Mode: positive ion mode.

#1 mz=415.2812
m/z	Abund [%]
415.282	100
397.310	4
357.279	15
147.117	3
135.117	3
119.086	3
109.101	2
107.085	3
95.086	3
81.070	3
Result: The ion is C24H40NaO4+. Likely class: Steroids and steroid derivatives. Confidence 1.00. tR 5.0 min.
Peaks:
  81.070 C6H9+
  95.086 C7H11+
  107.085 C8H11+
  109.101 C8H13+
  119.086 C9H11+
  135.117 C10H15+
  147.117 C11H15+
  357.279 C24H37O2+ (loss of H3NaO2)
  415.282 precursor

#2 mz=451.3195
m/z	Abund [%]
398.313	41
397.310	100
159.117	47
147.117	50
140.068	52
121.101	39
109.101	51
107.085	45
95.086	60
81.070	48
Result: The ion is C30H43O3+. This ion alone may not settle the call. Confidence 0.91. tR 5.0 min.
Peaks:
  81.070 C6H9+
  95.086 C7H11+
  107.085 C8H11+
  109.101 C8H13+
  147.117 C11H15+
  159.117 C12H15+
  397.310 C27H41O2+ (loss of C3H2O)

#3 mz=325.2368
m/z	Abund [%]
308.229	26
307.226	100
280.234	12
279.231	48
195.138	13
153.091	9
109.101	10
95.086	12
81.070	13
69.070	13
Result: Ion C19H33O4+, likely [M+H]+ of C19H32O4; structure open. Confidence 0.95. tR 5.1 min.
Peaks:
  69.070 C5H9+
  81.070 C6H9+
  95.086 C7H11+
  109.101 C8H13+
  153.091 C9H13O2+
  195.138 C12H19O2+
  279.231 C18H31O2+ (loss of CH2O2)
  307.226 C19H31O3+ (loss of H2O)

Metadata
Sample origin: Mus musculus
Acquired on: Q Exactive
Study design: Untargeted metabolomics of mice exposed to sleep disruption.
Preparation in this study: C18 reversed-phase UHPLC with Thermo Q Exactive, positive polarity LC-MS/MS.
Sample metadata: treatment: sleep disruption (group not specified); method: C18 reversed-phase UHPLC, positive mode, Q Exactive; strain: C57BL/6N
Project: ONR MouseStudy
